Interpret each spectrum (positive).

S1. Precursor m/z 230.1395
68.0522:1% 70.0866:2% 107.0606:2%[C6H7N2+] 119.9574:2% 148.0870:19%[C8H10N3+] 149.0714:9% 165.9629:3% 173.0389:2% 189.1135:14%[C10H13N4+] 190.0983:2% 225.1367:2% 230.1407:100%[C12H16N5+ precursor]
What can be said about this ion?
The ion is C12H16N5+. It comes off at 449 s.

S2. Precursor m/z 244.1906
55.0548:36%[C4H7+] 57.0704:18%[C4H9+] 61.9169:6% 67.0544:7%[C5H7+] 69.0702:30%[C5H9+] 71.0858:12%[C5H11+] 81.0699:61%[C6H9+] 83.0857:89%[C6H11+] 91.9253:10% 91.9304:9% 93.0700:28%[C7H9+] 95.0856:53%[C7H11+] 97.0647:12%[C6H9O+] 97.1011:44%[C7H13+] 107.0855:40%[C8H11+] 111.0814:6%[C7H11O+] 114.0917:8%[C6H12NO+] 121.1013:36%[C9H13+] 123.1171:7%[C9H15+] 125.0955:9%[C8H13O+] 140.0441:7% 163.1484:100%[C12H19+] 181.1585:58%[C12H21O+] 226.1797:12%[C13H24NO2+]
Which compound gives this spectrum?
C13H26NO3+; most likely C13H25NO3 as [M+H]+. No structure assigned. Class: Fatty Acyls. It comes off at 404 s.
Candidates for C13H25NO3 [M+H]+, with the chance of each: 0.13 13-amino-13-oxotridecanoic acid, NC(=O)CCCCCCCCCCCC(=O)O (in silico); 0.87 not listed

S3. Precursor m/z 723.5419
59.0498:14%[C3H7O+] 71.0735:5% 86.0966:87%[C5H12N+] 87.0441:23%[C4H7O2+] 146.9819:85%[C2H5NaO4P+] 151.0593:4% 184.0737:51% 185.0768:8% 280.2643:4% 540.4756:100%[C34H63NNaO2+] 541.4778:20% 664.4686:37%[C36H68NNaO6P+] 665.4642:6%[C35H67N2NaO6P+]
What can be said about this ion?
C39H77N2NaO6P+; most likely C39H77N2O6P as [M+Na]+. No structure assigned. It comes off at 433 s.

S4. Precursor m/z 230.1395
53.0230:2% 81.0624:2% 82.0654:2%[C5H8N+] 124.0876:4%[C6H10N3+] 148.0871:18%[C8H10N3+] 149.0712:8% 149.0822:3%[C7H9N4+] 172.0872:3%[C10H10N3+] 185.0714:3% 189.1134:9%[C10H13N4+] 230.1404:100%[C12H16N5+ precursor]
What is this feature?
The ion is C12H16N5+. It comes off at 419 s.

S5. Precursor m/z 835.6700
57.0704:3% 67.0547:5%[C5H7+] 69.0702:3% 71.0732:6% 71.0859:4%[C5H11+] 79.0545:4% 81.0701:5%[C6H9+] 86.0965:90%[C5H12N+] 95.0852:6%[C7H11+] 104.1070:2% 125.0003:6% 146.9818:87%[C2H5NaO4P+] 184.0734:100% 651.5306:4% 652.6049:27% 653.6054:5% 776.5995:12% 777.5960:4%
Which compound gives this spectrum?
The ion is C47H93N2NaO6P+. Class: Sphingolipids. It comes off at 444 s.

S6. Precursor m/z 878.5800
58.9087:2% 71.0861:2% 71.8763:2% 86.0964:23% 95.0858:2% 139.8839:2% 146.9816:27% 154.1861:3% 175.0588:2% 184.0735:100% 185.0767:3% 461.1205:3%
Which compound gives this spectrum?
No annotation. It comes off at 429 s.

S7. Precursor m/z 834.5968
57.0704:4%[C4H9+] 60.0814:3% 67.0546:4% 71.0733:3% 71.0860:4% 81.0702:5%[C6H9+] 86.0965:62%[C5H12N+] 93.0700:4% 95.0856:7%[C7H11+] 124.9998:6% 146.9818:81%[C2H5NaO4P+] 184.0734:100% 236.2378:3% 651.5291:11% 652.6009:4% 775.5255:3%
Identity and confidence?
The ion is C46H86NNaO8P+. Class: Glycerophospholipids. It comes off at 413 s.

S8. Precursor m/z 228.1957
55.0548:20%[C4H7+] 67.0546:39%[C5H7+] 69.0703:21%[C5H9+] 81.0701:46%[C6H9+] 83.0857:47%[C6H11+] 84.9598:7% 91.0543:8%[C7H7+] 93.0700:19%[C7H9+] 95.0856:100%[C7H11+] 97.1013:29%[C7H13+] 105.9347:8% 109.1013:74%[C8H13+] 116.9518:8% 118.9678:14% 119.0856:16%[C9H11+] 119.9752:28% 121.1014:7%[C9H13+] 123.1170:8%[C9H15+] 128.9508:21% 133.1011:22%[C10H13+] 137.0963:9% 146.9617:13% 163.9412:42% 163.9650:40% 175.1482:82%[C13H19+] 181.9511:33% 193.1585:25%[C13H21O+] 228.1968:7%[C13H26NO2+ precursor]
What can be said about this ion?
The ion is C13H26NO2+. It comes off at 401 s.

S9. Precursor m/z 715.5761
57.0341:3% 59.0497:9%[C3H7O+] 86.0967:10%[C5H12N+] 87.0442:16%[C4H7O2+] 124.9999:3% 184.0734:100%[C5H15NO4P+] 185.0762:2% 264.2682:9%[C18H34N+]
Annotation?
Lipid: SM 35:2;O2 (C40H79N2O6P, [M+H]+). It comes off at 437 s.

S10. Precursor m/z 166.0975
83.0606:8%[C4H7N2+] 84.0446:5%[C4H6NO+] 84.9599:4% 107.0604:6%[C6H7N2+] 122.0714:2% 124.0870:100%[C6H10N3+] 125.0712:9%[C6H9N2O+] 125.0823:17% 125.0905:3% 148.0870:7%[C8H10N3+] 166.0975:31%[C8H12N3O+ precursor]
Best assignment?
The ion is C8H12N3O+. It comes off at 452 s.

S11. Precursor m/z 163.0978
54.0343:31%[C3H4N+] 81.0449:33%[C4H5N2+] 82.0528:26% 94.9627:2% 95.0604:3%[C5H7N2+] 98.0713:3%[C4H8N3+] 110.0047:2% 113.9634:7% 119.0102:3% 120.0764:2% 121.0634:13%[C6H7N3+•] 122.0714:56%[C6H8N3+] 123.0794:18%[C6H9N3+•] 131.9743:4% 136.0868:8%[C7H10N3+] 140.0821:17% 146.0713:3%[C8H8N3+] 163.0979:100%[C8H11N4+ precursor]
Best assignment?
The ion is C8H11N4+. It comes off at 454 s.

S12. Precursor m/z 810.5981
60.0812:3% 81.0701:2% 86.0965:24%[C5H12N+] 95.0855:2% 124.9999:5%[C2H6O4P+] 146.9818:24% 184.0735:100%[C5H15NO4P+] 185.0774:2% 627.5220:2%
Which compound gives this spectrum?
C46H85NO8P+; most likely C46H84NO8P as [M+H]+. No structure assigned. It comes off at 441 s.

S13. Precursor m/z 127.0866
55.0544:6%[C4H7+] 58.0656:8%[C3H8N+] 59.0609:74%[C2H7N2+] 60.0449:7%[C2H6NO+] 67.9352:10% 68.0499:10%[C4H6N+] 69.0339:36%[C4H5O+] 77.9686:5% 83.0857:38% 84.0096:7% 84.0446:13%[C4H6NO+] 84.9600:5% 85.0397:57%[C3H5N2O+] 85.0760:40%[C4H9N2+] 86.0600:7%[C4H8NO+] 86.0964:8% 87.0189:14% 91.9273:7% 96.9522:6% 99.0919:9%[C5H11N2+] 109.0759:9%[C6H9N2+] 110.0597:6%[C6H8NO+] 127.0866:100%[C6H11N2O+ precursor]
Identity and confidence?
The ion is C6H11N2O+. It comes off at 444 s.

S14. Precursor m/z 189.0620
60.0450:9%[C2H6NO+] 61.0401:5% 65.9406:4% 67.0620:5% 87.0192:35%[C2H3N2O2+] 87.9771:6% 103.0505:5%[C3H7N2O2+] 104.0081:10% 104.0452:41% 107.0604:13% 118.9495:11% 120.9650:7% 121.9726:27% 125.0709:11% 129.0296:8%[C4H5N2O3+] 130.0249:100%[C3H4N3O3+] 147.0521:8% 148.0870:30% 165.9628:8% 172.0877:13%
Annotation?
C5H9N4O4+; most likely C5H8N4O4 as [M+H]+. No structure assigned. It comes off at 431 s.

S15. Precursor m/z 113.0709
54.0344:11%[C3H4N+] 70.0654:4% 71.0607:15%[C3H7N2+] 83.0605:100%[C4H7N2+] 84.0638:2% 89.0020:12% 90.0007:4% 95.0604:3% 96.0807:3% 98.0073:10% 99.0059:3% 113.0711:6%[C5H9N2O+ precursor]
Which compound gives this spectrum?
The ion is C5H9N2O+. It comes off at 453 s.
Candidates for C5H8N2O [M+H]+, with the chance of each: 0.14 2H-pyrimidin-1-ylmethanol, OCN1C=CC=NC1; 0.03 N#CCCN1COC1 (in silico); 0.83 not listed

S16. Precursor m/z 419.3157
57.0704:49%[C4H9+] 71.0859:99%[C5H11+] 85.1013:61%[C6H13+] 149.0235:100%[C8H5O3+] 150.0273:3% 167.0344:6%[C8H7O4+]
Which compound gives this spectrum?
C26H43O4+ fits the precursor and fragments; [M+H]+ of C26H42O4. Structure not assigned. It comes off at 454 s.

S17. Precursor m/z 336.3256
55.0548:12%[C4H7+] 57.0705:15%[C4H9+] 67.0545:39%[C5H7+] 69.0702:68%[C5H9+] 79.0545:11%[C6H7+] 81.0700:83%[C6H9+] 83.0858:60%[C6H11+] 85.1007:8%[C6H13+] 93.0699:8%[C7H9+] 95.0855:100%[C7H11+] 97.1011:47%[C7H13+] 100.0755:9%[C5H10NO+] 109.1013:59%[C8H13+] 111.1166:12%[C8H15+] 121.1011:31%[C9H13+] 123.1168:27%[C9H15+] 133.1008:10%[C10H13+] 135.1169:27%[C10H15+] 147.1165:13%[C11H15+] 149.1328:9%[C11H17+] 151.1476:8%[C11H19+] 161.1328:9%[C12H17+] 163.1489:7%[C12H19+] 184.0732:7% 294.7774:9% 301.2888:29%[C22H37+] 319.3001:54%[C22H39O+] 336.3257:15%[C22H42NO+ precursor]
Annotation?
The ion is C22H42NO+. It comes off at 412 s.

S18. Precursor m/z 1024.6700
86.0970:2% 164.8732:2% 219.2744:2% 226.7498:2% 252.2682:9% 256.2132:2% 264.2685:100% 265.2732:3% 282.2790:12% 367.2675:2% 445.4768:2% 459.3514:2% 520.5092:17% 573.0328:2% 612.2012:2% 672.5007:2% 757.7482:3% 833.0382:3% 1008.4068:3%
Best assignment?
Unknown. It comes off at 416 s.

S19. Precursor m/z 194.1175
58.0656:21%[C3H8N+] 89.0597:6% 107.0488:4%[C7H7O+] 110.0714:2% 124.0869:3% 130.9771:3% 135.0441:71%[C8H7O2+] 136.0473:2% 136.0871:2% 151.0976:7% 152.1180:2% 153.1136:2% 176.1058:3% 194.1174:100%[C11H16NO2+ precursor]
Identity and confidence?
The ion is C11H16NO2+. It comes off at 452 s.
Candidates for C11H16NO2 [M]+, with the chance of each: 0.35 (4-carboxyphenyl)methyl-trimethylazanium, C[N+](C)(C)Cc1ccc(C(=O)O)cc1; 0.65 not listed

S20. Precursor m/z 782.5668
57.0703:5%[C4H9+] 59.0496:9%[C3H7O+] 60.0812:3% 67.0546:3% 69.0701:3% 71.0733:3% 71.0858:3% 81.0700:6%[C6H9+] 83.0857:5%[C6H11+] 85.1013:2% 86.0965:44%[C5H12N+] 93.0698:2% 95.0855:7%[C7H11+] 97.1012:2% 109.1012:5%[C8H13+] 117.0909:3% 121.1010:2% 125.0000:5% 146.9818:74%[C2H5NaO4P+] 184.0734:100% 577.5213:5%[C37H69O4+] 599.4995:11%[C37H68NaO4+] 600.5029:2% 723.4944:5%[C39H73NaO8P+] 782.5645:3%[C42H82NNaO8P+ precursor]
Which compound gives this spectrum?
The ion is C42H82NNaO8P+. It comes off at 422 s.

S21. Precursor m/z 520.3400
83.0856:6%[C6H11+] 86.0967:8%[C5H12N+] 89.0598:10% 104.1068:69%[C5H14NO+] 133.0856:8% 170.0840:6% 184.0735:100%[C5H15NO4P+] 275.1252:7%[C9H24O7P+] 322.0803:6% 493.3483:8%
What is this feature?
lysophosphatidylcholine; LPC 18:2; C26H50NO7P; [M+H]+. It comes off at 415 s.

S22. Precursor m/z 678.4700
59.0497:15%[C3H7O+] 86.0966:14%[C5H12N+] 117.0911:2% 125.0000:3% 184.0735:100%[C5H15NO4P+]
Which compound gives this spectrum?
The ion is C35H69NO9P+. It comes off at 395 s.

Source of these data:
Sample origin: Homo sapiens
Acquired on: Q Exactive
Preparation in this study: DDA LC-MS/MS on Q Exactive; plasma (NIST SRM 1950) alone or spiked with PEG or swab extract.
Treatment: spiked with polyethylene glycol
Method: DDA, Q Exactive
Material: plasma (NIST SRM 1950)
Title: KendrickMassFilter EvaluationDataset PUBLIC
Repository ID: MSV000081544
